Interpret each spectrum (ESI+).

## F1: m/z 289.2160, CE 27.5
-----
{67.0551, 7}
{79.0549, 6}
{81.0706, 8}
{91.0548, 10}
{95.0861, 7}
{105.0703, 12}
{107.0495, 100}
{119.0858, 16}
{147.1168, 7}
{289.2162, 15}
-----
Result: Ion formula C19H29O2+; adduct and structure open.
Assigned peaks: 67.0551 C5H7+; 79.0549 C6H7+; 81.0706 C6H9+; 91.0548 C7H7+; 95.0861 C7H11+; 105.0703 C8H9+; 107.0495 C7H7O+; 119.0858 C9H11+; 147.1168 C11H15+; 289.2162 C19H29O2+ precursor

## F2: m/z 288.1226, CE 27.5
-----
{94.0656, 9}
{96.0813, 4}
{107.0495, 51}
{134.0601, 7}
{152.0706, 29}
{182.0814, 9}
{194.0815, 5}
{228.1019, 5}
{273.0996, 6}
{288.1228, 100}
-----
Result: Ion formula C16H18NO4+; adduct and structure open.
Assigned peaks: 94.0656 C6H8N+; 96.0813 C6H10N+; 107.0495 C7H7O+; 134.0601 C8H8NO+; 152.0706 C8H10NO2+; 182.0814 C9H12NO3+; 194.0815 C10H12NO3+; 228.1019 C14H14NO2+; 273.0996 C15H15NO4+•; 288.1228 C16H18NO4+ precursor

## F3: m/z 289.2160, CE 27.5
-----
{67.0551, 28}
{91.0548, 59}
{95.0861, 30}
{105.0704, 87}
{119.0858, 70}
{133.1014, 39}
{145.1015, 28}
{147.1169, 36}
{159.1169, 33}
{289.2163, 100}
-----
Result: Ion formula C19H29O2+; adduct and structure open.
Assigned peaks: 67.0551 C5H7+; 91.0548 C7H7+; 95.0861 C7H11+; 105.0704 C8H9+; 119.0858 C9H11+; 133.1014 C10H13+; 145.1015 C11H13+; 147.1169 C11H15+; 159.1169 C12H15+; 289.2163 C19H29O2+ precursor

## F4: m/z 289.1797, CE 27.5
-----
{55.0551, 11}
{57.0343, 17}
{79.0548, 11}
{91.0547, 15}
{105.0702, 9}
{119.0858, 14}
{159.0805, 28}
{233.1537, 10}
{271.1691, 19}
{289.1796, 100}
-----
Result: Ion formula C18H25O3+; adduct and structure open.
Assigned peaks: 55.0551 C4H7+; 57.0343 C3H5O+; 79.0548 C6H7+; 91.0547 C7H7+; 105.0702 C8H9+; 119.0858 C9H11+; 159.0805 C11H11O+; 233.1537 C15H21O2+; 271.1691 C18H23O2+; 289.1796 C18H25O3+ precursor

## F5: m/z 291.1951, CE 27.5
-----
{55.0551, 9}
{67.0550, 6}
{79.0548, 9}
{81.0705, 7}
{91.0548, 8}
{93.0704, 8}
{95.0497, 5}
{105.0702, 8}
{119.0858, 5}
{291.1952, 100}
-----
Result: Ion formula C18H27O3+; adduct and structure open.
Assigned peaks: 55.0551 C4H7+; 67.0550 C5H7+; 79.0548 C6H7+; 81.0705 C6H9+; 91.0548 C7H7+; 93.0704 C7H9+; 95.0497 C6H7O+; 105.0702 C8H9+; 119.0858 C9H11+; 291.1952 C18H27O3+ precursor

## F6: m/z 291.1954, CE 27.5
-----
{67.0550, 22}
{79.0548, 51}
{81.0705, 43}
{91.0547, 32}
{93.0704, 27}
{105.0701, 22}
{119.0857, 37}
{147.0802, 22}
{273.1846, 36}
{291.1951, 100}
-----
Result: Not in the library, but it fragments like FA 18:4;O offset by -2.0157 = -H2. (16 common, 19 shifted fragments) So [M+H]+ of C18H26O3. Suggests two fewer hydrogens (one more ring or double bond). The scaffold is a hypothesis.
Assigned peaks: 67.0550 C5H7+; 79.0548 C6H7+; 81.0705 C6H9+; 91.0547 C7H7+; 93.0704 C7H9+; 105.0701 C8H9+; 119.0857 C9H11+; 147.0802 C10H11O+; 291.1951 C18H27O3+ precursor

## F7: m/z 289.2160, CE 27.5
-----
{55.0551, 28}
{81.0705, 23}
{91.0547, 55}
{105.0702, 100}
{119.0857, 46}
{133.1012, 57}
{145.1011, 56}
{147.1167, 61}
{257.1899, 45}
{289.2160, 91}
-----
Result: Ion formula C19H29O2+; adduct and structure open.
Assigned peaks: 55.0551 C4H7+; 81.0705 C6H9+; 91.0547 C7H7+; 105.0702 C8H9+; 119.0857 C9H11+; 133.1012 C10H13+; 145.1011 C11H13+; 147.1167 C11H15+; 257.1899 C18H25O+; 289.2160 C19H29O2+ precursor

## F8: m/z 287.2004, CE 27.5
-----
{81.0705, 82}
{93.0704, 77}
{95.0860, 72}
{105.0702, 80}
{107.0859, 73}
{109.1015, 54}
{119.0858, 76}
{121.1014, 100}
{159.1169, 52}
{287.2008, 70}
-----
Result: Ion formula C19H27O2+; adduct and structure open.
Assigned peaks: 81.0705 C6H9+; 93.0704 C7H9+; 95.0860 C7H11+; 105.0702 C8H9+; 107.0859 C8H11+; 109.1015 C8H13+; 119.0858 C9H11+; 121.1014 C9H13+; 159.1169 C12H15+; 287.2008 C19H27O2+ precursor

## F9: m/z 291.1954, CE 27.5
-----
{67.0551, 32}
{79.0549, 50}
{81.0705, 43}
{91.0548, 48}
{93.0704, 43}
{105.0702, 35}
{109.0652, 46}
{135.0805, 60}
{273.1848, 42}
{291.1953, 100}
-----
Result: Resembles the [M+H-H2O]+ spectrum of FA 18:3;O2 (m/z 293.2111); the precursor differs by -H2. 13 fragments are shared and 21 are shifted. That gives C18H27O3+. The formula is firmer than the structure.
Assigned peaks: 67.0551 C5H7+; 79.0549 C6H7+; 81.0705 C6H9+; 91.0548 C7H7+; 93.0704 C7H9+; 105.0702 C8H9+; 109.0652 C7H9O+; 135.0805 C9H11O+; 273.1848 C18H25O2+; 291.1953 C18H27O3+ precursor

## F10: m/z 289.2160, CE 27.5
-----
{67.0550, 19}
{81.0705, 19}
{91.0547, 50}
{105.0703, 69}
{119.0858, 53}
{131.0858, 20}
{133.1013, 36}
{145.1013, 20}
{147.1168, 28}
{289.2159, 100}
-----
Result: Ion formula C19H29O2+; adduct and structure open.
Assigned peaks: 67.0550 C5H7+; 81.0705 C6H9+; 91.0547 C7H7+; 105.0703 C8H9+; 119.0858 C9H11+; 131.0858 C10H11+; 133.1013 C10H13+; 145.1013 C11H13+; 147.1168 C11H15+; 289.2159 C19H29O2+ precursor

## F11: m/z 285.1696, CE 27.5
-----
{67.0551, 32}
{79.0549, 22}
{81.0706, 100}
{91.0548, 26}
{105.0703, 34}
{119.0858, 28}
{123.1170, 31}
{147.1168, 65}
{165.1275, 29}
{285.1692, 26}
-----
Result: Ion formula C15H25O5+; adduct and structure open.
Assigned peaks: 67.0551 C5H7+; 79.0549 C6H7+; 81.0706 C6H9+; 91.0548 C7H7+; 105.0703 C8H9+; 119.0858 C9H11+; 123.1170 C9H15+; 147.1168 C11H15+; 165.1275 C11H17O+; 285.1692 C15H25O5+ precursor

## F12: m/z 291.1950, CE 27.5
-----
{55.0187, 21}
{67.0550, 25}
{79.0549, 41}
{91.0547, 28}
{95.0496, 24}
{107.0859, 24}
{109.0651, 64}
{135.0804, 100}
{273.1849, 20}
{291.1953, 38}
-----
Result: Ion formula C18H27O3+; adduct and structure open.
Assigned peaks: 55.0187 C3H3O+; 67.0550 C5H7+; 79.0549 C6H7+; 91.0547 C7H7+; 95.0496 C6H7O+; 107.0859 C8H11+; 109.0651 C7H9O+; 135.0804 C9H11O+; 273.1849 C18H25O2+; 291.1953 C18H27O3+ precursor

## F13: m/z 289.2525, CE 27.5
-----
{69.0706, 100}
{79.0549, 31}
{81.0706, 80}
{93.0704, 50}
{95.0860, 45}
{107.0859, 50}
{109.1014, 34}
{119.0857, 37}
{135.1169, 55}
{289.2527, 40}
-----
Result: Ion formula C20H33O+; adduct and structure open.
Assigned peaks: 69.0706 C5H9+; 79.0549 C6H7+; 81.0706 C6H9+; 93.0704 C7H9+; 95.0860 C7H11+; 107.0859 C8H11+; 109.1014 C8H13+; 119.0857 C9H11+; 135.1169 C10H15+; 289.2527 C20H33O+ precursor

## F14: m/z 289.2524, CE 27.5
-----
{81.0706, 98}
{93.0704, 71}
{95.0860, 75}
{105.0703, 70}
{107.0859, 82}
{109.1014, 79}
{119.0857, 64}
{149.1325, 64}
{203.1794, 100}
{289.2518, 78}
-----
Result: Ion formula C20H33O+; adduct and structure open.
Assigned peaks: 81.0706 C6H9+; 93.0704 C7H9+; 95.0860 C7H11+; 105.0703 C8H9+; 107.0859 C8H11+; 109.1014 C8H13+; 119.0857 C9H11+; 149.1325 C11H17+; 203.1794 C15H23+; 289.2518 C20H33O+ precursor

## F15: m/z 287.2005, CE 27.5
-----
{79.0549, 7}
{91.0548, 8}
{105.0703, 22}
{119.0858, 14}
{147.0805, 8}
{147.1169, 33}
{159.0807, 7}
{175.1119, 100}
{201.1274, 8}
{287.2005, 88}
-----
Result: Ion formula C19H27O2+; adduct and structure open.
Assigned peaks: 79.0549 C6H7+; 91.0548 C7H7+; 105.0703 C8H9+; 119.0858 C9H11+; 147.0805 C10H11O+; 147.1169 C11H15+; 159.0807 C11H11O+; 175.1119 C12H15O+; 201.1274 C14H17O+; 287.2005 C19H27O2+ precursor

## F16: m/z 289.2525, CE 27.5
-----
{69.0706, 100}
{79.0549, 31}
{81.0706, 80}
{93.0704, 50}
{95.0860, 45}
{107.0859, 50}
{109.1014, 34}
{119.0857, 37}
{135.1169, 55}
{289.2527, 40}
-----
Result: Ion formula C20H33O+; adduct and structure open.
Assigned peaks: 69.0706 C5H9+; 79.0549 C6H7+; 81.0706 C6H9+; 93.0704 C7H9+; 95.0860 C7H11+; 107.0859 C8H11+; 109.1014 C8H13+; 119.0857 C9H11+; 135.1169 C10H15+; 289.2527 C20H33O+ precursor

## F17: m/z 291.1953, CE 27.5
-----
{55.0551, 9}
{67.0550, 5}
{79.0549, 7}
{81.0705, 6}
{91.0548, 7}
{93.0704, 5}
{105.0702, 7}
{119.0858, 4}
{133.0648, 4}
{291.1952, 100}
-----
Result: Ion formula C18H27O3+; adduct and structure open.
Assigned peaks: 55.0551 C4H7+; 67.0550 C5H7+; 79.0549 C6H7+; 81.0705 C6H9+; 91.0548 C7H7+; 93.0704 C7H9+; 105.0702 C8H9+; 119.0858 C9H11+; 133.0648 C9H9O+; 291.1952 C18H27O3+ precursor

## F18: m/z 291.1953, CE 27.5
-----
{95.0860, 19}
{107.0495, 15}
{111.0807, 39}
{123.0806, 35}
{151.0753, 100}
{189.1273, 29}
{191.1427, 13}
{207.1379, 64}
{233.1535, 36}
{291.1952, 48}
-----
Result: Ion formula C18H27O3+; adduct and structure open.
Assigned peaks: 95.0860 C7H11+; 107.0495 C7H7O+; 111.0807 C7H11O+; 123.0806 C8H11O+; 151.0753 C9H11O2+; 189.1273 C13H17O+; 191.1427 C13H19O+; 207.1379 C13H19O2+; 233.1535 C15H21O2+; 291.1952 C18H27O3+ precursor

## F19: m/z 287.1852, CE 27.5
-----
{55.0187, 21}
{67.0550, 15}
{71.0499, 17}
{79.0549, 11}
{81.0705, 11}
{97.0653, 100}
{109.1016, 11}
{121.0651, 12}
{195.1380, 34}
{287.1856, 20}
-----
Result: Ion formula C15H27O5+; adduct and structure open.
Assigned peaks: 55.0187 C3H3O+; 67.0550 C5H7+; 71.0499 C4H7O+; 79.0549 C6H7+; 81.0705 C6H9+; 97.0653 C6H9O+; 109.1016 C8H13+; 121.0651 C8H9O+; 195.1380 C12H19O2+; 287.1856 C15H27O5+ precursor

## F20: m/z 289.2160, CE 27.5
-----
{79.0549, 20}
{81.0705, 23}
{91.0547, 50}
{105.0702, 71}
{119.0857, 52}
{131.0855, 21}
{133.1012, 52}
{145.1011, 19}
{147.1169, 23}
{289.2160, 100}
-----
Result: Ion formula C19H29O2+; adduct and structure open.
Assigned peaks: 79.0549 C6H7+; 81.0705 C6H9+; 91.0547 C7H7+; 105.0702 C8H9+; 119.0857 C9H11+; 131.0855 C10H11+; 133.1012 C10H13+; 145.1011 C11H13+; 147.1169 C11H15+; 289.2160 C19H29O2+ precursor

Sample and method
Species named by the depositors: Cucurbita moschata
Mass spectrometer: Q Exactive
Title: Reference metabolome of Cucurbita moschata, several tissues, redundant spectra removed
